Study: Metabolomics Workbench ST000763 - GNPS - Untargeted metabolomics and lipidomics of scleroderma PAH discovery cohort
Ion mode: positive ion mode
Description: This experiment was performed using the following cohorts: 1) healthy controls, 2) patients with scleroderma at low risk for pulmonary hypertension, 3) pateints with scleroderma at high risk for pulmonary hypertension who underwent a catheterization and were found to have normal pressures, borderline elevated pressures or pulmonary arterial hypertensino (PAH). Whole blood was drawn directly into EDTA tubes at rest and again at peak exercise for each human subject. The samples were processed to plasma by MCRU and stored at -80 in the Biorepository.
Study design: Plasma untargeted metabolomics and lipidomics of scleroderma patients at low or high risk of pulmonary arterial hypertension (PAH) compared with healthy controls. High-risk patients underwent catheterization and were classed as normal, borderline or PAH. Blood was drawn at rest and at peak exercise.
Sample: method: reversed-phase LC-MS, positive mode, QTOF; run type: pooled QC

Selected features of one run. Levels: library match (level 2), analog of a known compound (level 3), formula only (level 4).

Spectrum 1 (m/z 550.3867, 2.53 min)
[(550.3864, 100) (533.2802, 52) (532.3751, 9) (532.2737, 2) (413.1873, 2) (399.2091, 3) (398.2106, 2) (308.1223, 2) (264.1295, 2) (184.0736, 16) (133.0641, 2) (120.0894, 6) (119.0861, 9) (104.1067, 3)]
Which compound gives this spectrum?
Fragments are those of a lysophosphatidylcholine. Mass fits LPC 20:1, C28H56NO7P, as [M+H]+. The chain is known only by its carbons and double bonds.
Peaks: 550.3864: C28H57NO7P+ precursor | 532.3751: C28H55NO6P+ (loss of H2O) | 184.0736: C5H15NO4P+ | 119.0861: C9H11+ | 104.1067: C5H14NO+

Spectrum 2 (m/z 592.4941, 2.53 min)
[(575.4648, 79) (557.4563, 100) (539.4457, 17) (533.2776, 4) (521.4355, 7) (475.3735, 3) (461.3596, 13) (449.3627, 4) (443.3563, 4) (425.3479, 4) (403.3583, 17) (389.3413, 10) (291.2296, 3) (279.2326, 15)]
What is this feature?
Likely formula C36H62O5 ([M+NH4]+, ion C36H66NO5+).
Peaks: 575.4648: C36H63O5+ (loss of NH3) | 557.4563: C36H61O4+ (loss of H2O + NH3) | 539.4457: C36H59O3+ (loss of 2 H2O + NH3) | 521.4355: C36H57O2+ (loss of H9NO3) | 403.3583: C27H47O2+ | 389.3413: C26H45O2+ | 279.2326: C18H31O2+

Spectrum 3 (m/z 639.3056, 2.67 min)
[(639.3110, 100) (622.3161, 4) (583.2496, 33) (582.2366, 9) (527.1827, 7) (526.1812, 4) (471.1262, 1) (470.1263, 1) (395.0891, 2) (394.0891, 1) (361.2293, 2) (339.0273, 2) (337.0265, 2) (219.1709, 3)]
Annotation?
No annotation.

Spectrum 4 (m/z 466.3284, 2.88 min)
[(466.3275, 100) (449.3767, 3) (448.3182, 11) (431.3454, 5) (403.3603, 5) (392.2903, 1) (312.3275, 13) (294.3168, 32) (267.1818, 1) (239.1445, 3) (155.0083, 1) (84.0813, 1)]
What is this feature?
Likely formula C23H48NO6P ([M+H]+, ion C23H49NO6P+). Class: Glycerophospholipids.
Peaks: 466.3275: C23H49NO6P+ precursor | 448.3182: C23H47NO5P+ (loss of H2O) | 312.3275: C20H42NO+ | 294.3168: C20H40N+ | 239.1445: C17H19O+

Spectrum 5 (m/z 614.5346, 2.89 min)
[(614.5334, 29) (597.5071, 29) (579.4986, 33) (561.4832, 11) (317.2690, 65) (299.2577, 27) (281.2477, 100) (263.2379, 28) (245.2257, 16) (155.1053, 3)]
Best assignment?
Likely formula C36H68O6 ([M+NH4]+, ion C36H72NO6+).
Peaks: 614.5334: C36H72NO6+ precursor | 597.5071: C36H69O6+ (loss of NH3) | 579.4986: C36H67O5+ (loss of H2O + NH3) | 317.2690: C18H37O4+ | 299.2577: C18H35O3+ | 281.2477: C18H33O2+ | 263.2379: C18H31O+ | 245.2257: C18H29+

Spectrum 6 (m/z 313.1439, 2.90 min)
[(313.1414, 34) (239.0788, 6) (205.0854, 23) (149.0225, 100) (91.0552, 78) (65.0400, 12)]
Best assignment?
Benzyl butyl phthalate, CCCCOC(=O)c1ccccc1C(=O)OCc1ccccc1 or a close isomer (C19H20O4, [M+H]+).
Peaks: 313.1414: C19H21O4+ precursor | 205.0854: C12H13O3+ | 149.0225: C8H5O3+ | 91.0552: C7H7+
Chance of each structure for C19H20O4 [M+H]+: Benzyl butyl phthalate, CCCCOC(=O)c1ccccc1C(=O)OCc1ccccc1 42% | not listed 58%

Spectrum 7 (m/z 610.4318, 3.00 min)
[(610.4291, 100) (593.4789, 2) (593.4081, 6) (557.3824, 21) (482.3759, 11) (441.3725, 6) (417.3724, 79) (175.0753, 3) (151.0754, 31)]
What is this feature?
Likely formula C34H56O8 ([M+NH4]+, ion C34H60NO8+). Class: Prenol lipids.
Peaks: 610.4291: C34H60NO8+ precursor | 593.4081: C34H57O8+ (loss of NH3) | 557.3824: C34H53O6+ (loss of 2 H2O + NH3) | 482.3759: C32H50O3+• | 441.3725: C30H49O2+ | 417.3724: C28H49O2+ | 151.0754: C9H11O2+
Chance of each structure for C34H56O8 [M+NH4]+: Cc1c(OC2OC(C(=O)O)C(O)C(O)C2O)cc2c(c1C)OC(C)(CCCC(C)CCCC(C)CCCC(C)C)CC2 (in silico) 19% | not listed 81%

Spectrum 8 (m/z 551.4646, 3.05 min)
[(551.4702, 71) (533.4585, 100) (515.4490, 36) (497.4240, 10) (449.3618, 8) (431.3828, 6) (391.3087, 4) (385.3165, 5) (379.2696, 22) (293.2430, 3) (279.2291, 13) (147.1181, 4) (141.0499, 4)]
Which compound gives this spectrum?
Unassigned.

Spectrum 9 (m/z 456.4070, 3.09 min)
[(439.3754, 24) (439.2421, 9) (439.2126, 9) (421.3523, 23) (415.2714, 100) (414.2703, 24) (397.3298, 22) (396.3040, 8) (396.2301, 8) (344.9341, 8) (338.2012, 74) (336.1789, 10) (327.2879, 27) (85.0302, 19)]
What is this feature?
Unknown.

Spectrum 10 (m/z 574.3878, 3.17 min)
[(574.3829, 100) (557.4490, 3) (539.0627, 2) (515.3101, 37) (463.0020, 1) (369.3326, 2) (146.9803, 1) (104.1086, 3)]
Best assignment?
Unknown.

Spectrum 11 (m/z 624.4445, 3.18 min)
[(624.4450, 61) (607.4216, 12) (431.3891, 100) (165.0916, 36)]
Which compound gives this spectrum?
Likely formula C35H58O8 ([M+NH4]+, ion C35H62NO8+). Class: Prenol lipids.
Peaks: 624.4450: C35H62NO8+ precursor | 607.4216: C35H59O8+ (loss of NH3) | 431.3891: C29H51O2+ | 165.0916: C10H13O2+
Chance of each structure for C35H58O8 [M+NH4]+: Cc1c(C)c2c(c(C)c1OC1OC(C(=O)O)C(O)C(O)C1O)CCC(C)(CCCC(C)CCCC(C)CCCC(C)C)O2 (in silico) 23% | not listed 77%

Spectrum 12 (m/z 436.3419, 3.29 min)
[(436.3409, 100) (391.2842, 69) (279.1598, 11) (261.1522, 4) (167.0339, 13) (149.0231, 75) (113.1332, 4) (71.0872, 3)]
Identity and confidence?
Likely formula C26H42O4 ([M+NH4]+, ion C26H46NO4+). Class: Benzene and substituted derivatives.
Peaks: 436.3409: C26H46NO4+ precursor | 391.2842: C24H39O4+ (loss of C2H7N) | 279.1598: C16H23O4+ | 167.0339: C8H7O4+ | 149.0231: C8H5O3+ | 113.1332: C8H17+

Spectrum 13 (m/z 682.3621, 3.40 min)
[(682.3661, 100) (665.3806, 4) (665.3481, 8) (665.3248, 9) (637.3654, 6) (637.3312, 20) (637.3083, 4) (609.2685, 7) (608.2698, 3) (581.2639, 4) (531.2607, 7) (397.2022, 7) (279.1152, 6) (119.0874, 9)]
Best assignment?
Unknown.

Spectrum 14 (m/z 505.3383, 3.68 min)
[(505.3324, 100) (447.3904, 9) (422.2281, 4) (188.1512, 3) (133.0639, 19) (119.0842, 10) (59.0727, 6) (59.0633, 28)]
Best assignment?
Not annotated.

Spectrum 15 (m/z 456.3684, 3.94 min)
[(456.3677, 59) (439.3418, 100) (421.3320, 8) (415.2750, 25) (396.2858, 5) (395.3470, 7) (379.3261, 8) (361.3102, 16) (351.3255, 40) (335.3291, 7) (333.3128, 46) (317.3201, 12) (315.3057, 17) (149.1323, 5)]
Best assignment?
Likely formula C26H46O5 ([M+NH4]+, ion C26H50NO5+).
Peaks: 456.3677: C26H50NO5+ precursor | 439.3418: C26H47O5+ (loss of NH3) | 421.3320: C26H45O4+ (loss of H2O + NH3) | 361.3102: C24H41O2+ (loss of C2H9NO3) | 351.3255: C23H43O2+ | 335.3291: C23H43O+ | 317.3201: C23H41+ | 315.3057: C23H39+ | 149.1323: C11H17+
Chance of each structure for C26H46O5 [M+NH4]+: CCCCCCCCCCCCCCCCCC=C1CC(CO)(COC(C)=O)OC1=O 46% | not listed 54%

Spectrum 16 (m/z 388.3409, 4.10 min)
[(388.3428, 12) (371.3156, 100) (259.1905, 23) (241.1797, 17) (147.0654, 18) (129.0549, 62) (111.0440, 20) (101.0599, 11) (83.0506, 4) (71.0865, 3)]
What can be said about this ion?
The ion is C22H46NO4+. Class: Fatty Acyls.
Peaks: 388.3428: C22H46NO4+ precursor | 371.3156: C22H43O4+ (loss of NH3) | 259.1905: C14H27O4+ | 147.0654: C6H11O4+ | 129.0549: C6H9O3+ | 111.0440: C6H7O2+ | 101.0599: C5H9O2+

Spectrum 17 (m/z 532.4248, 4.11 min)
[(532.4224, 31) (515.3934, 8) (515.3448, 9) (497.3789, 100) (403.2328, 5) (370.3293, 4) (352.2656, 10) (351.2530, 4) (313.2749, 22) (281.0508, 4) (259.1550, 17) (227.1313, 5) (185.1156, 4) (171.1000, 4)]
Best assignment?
Unassigned.

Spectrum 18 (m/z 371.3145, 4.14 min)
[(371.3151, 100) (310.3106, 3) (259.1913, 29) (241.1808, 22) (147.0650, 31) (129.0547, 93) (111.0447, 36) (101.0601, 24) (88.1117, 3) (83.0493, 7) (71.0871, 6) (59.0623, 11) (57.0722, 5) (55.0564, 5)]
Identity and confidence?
C22H42O4, seen as [M+H]+. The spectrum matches Di(2-ethylhexyl) adipate, CCCCC(CC)COC(=O)CCCCC(=O)OCC(CC)CCCC (MSI level 2). Belongs to Lipids and lipid-like molecules > Fatty Acyls. May be an in-source fragment of 16.
Peaks: 371.3151: C22H43O4+ precursor | 259.1913: C14H27O4+ | 241.1808: C14H25O3+ | 147.0650: C6H11O4+ | 129.0547: C6H9O3+ | 111.0447: C6H7O2+ | 101.0601: C5H9O2+ | 83.0493: C5H7O+

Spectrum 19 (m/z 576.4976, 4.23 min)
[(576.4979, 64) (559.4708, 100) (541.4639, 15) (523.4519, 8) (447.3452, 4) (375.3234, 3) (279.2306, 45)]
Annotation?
Likely formula C36H62O4 ([M+NH4]+, ion C36H66NO4+).
Peaks: 576.4979: C36H66NO4+ precursor | 559.4708: C36H63O4+ (loss of NH3) | 541.4639: C36H61O3+ (loss of H2O + NH3) | 523.4519: C36H59O2+ (loss of 2 H2O + NH3) | 279.2306: C18H31O2+

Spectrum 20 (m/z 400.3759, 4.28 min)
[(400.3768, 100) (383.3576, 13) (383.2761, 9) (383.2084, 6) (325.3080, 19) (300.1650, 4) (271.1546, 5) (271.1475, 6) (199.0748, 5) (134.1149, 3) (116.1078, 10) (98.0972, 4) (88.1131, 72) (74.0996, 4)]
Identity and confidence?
Likely formula C24H49NO3 ([M+H]+, ion C24H50NO3+). Class: Fatty Acyls.
Peaks: 400.3768: C24H50NO3+ precursor | 116.1078: C6H14NO+ | 98.0972: C6H12N+ | 88.1131: C5H14N+
Chance of each structure for C24H49NO3 [M+H]+: N,N-bis(3-hydroxypropyl)octadecanamide, CCCCCCCCCCCCCCCCCC(=O)N(CCCO)CCCO 10% | N,N-bis(2-hydroxypropyl)octadecanamide, CCCCCCCCCCCCCCCCCC(=O)N(CC(C)O)CC(C)O 4% | not listed 86%

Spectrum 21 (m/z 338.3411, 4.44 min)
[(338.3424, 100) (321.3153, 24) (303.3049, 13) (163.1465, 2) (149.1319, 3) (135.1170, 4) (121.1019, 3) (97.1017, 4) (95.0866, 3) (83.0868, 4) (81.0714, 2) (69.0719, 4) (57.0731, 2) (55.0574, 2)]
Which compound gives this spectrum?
The ion is C22H44NO+. Class: Fatty Acyls.
Peaks: 338.3424: C22H44NO+ precursor | 321.3153: C22H41O+ (loss of NH3) | 303.3049: C22H39+ (loss of H2O + NH3) | 149.1319: C11H17+ | 135.1170: C10H15+ | 121.1019: C9H13+ | 97.1017: C7H13+ | 95.0866: C7H11+

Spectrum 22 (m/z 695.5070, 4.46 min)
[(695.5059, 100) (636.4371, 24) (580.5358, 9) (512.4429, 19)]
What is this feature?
Lipid SM 32:2;O2 (C37H73N2O6P, [M+Na]+); chains and positions are not fixed.
Peaks: 695.5059: C37H73N2NaO6P+ precursor | 636.4371: C34H64NNaO6P+ (loss of C3H9N) | 512.4429: C32H59NNaO2+

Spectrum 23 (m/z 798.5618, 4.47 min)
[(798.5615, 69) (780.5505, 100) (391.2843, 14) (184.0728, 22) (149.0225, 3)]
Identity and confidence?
Likely formula C44H80NO9P ([M+H]+, ion C44H81NO9P+).
Peaks: 798.5615: C44H81NO9P+ precursor | 780.5505: C44H79NO8P+ (loss of H2O) | 391.2843: C24H39O4+ | 184.0728: C5H15NO4P+

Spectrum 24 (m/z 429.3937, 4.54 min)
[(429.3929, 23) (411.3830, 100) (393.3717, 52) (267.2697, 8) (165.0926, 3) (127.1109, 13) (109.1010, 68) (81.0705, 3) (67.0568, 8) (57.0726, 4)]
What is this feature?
Likely formula C26H52O4 ([M+H]+, ion C26H53O4+). Class: Fatty Acyls.
Peaks: 429.3929: C26H53O4+ precursor | 411.3830: C26H51O3+ (loss of H2O) | 393.3717: C26H49O2+ (loss of 2 H2O) | 267.2697: C18H35O+ | 127.1109: C8H15O+ | 109.1010: C8H13+

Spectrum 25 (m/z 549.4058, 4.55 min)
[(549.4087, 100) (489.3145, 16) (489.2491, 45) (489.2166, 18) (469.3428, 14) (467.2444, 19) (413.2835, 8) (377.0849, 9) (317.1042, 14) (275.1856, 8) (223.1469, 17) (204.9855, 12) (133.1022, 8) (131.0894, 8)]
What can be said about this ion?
No annotation.

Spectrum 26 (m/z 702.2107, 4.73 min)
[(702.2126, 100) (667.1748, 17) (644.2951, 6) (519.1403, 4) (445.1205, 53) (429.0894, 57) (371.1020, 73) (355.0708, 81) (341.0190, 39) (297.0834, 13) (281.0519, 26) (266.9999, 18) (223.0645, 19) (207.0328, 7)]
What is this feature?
No annotation.

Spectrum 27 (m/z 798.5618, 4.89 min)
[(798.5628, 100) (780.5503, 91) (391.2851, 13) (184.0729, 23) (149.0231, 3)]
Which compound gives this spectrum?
Likely formula C44H80NO9P ([M+H]+, ion C44H81NO9P+). Class: Glycerophospholipids.
Peaks: 798.5628: C44H81NO9P+ precursor | 780.5503: C44H79NO8P+ (loss of H2O) | 391.2851: C24H39O4+ | 184.0729: C5H15NO4P+

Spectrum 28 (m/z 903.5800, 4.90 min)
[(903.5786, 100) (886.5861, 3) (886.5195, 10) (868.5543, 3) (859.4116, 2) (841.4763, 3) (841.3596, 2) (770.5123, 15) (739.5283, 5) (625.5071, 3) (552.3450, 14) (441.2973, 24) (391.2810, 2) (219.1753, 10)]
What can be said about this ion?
Unknown.

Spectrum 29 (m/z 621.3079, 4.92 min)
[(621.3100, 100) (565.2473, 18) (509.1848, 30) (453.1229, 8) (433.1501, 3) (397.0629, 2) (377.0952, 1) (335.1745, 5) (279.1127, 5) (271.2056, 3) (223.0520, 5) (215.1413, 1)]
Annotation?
Likely formula C33H50O7P2 ([M+H]+, ion C33H51O7P2+). Class: Benzene and substituted derivatives.
Peaks: 621.3100: C33H51O7P2+ precursor | 565.2473: C29H43O7P2+ (loss of C4H8) | 509.1848: C25H35O7P2+ | 453.1229: C21H27O7P2+ | 397.0629: C17H19O7P2+ | 335.1745: C12H33O6P2+ | 279.1127: C8H25O6P2+ | 271.2056: C19H27O+ | 223.0520: C11H12O3P+
Chance of each structure for C33H50O7P2 [M+H]+: CC(C)(C)c1ccc(OP2OCC3(CO2)COP(=O)(Oc2ccc(C(C)(C)C)cc2C(C)(C)C)OC3)c(C(C)(C)C)c1 30% | CC(C)(C)c1ccc(OP2(=O)OCC3(CO2)COP(=O)(c2ccc(C(C)(C)C)cc2C(C)(C)C)OC3)c(C(C)(C)C)c1 (in silico) 4% | not listed 66%

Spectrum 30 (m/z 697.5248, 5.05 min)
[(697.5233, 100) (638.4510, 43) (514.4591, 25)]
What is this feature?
Lipid SM 32:1;O2 (C37H75N2O6P, [M+Na]+); chains and positions are not fixed.
Peaks: 697.5233: C37H75N2NaO6P+ precursor | 638.4510: C34H66NNaO6P+ (loss of C3H9N) | 514.4591: C32H61NNaO2+

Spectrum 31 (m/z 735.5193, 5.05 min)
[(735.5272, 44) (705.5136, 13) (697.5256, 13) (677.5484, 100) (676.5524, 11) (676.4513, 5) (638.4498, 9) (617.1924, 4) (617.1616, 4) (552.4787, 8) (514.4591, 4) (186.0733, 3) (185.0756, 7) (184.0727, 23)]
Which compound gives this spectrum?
No confident match or formula.

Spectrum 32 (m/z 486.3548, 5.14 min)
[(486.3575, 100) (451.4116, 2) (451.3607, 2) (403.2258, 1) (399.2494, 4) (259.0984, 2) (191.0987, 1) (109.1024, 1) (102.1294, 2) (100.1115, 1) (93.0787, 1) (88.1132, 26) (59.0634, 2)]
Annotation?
Unknown.

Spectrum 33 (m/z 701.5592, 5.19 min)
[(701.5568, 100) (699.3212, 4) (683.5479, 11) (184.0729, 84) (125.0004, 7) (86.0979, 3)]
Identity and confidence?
SM 34:2;O2, C39H77N2O6P, [M+H]+; sphingomyelin by its class-specific fragments.
Peaks: 701.5568: C39H78N2O6P+ precursor | 683.5479: C39H76N2O5P+ (loss of H2O) | 184.0729: C5H15NO4P+ | 125.0004: C2H6O4P+
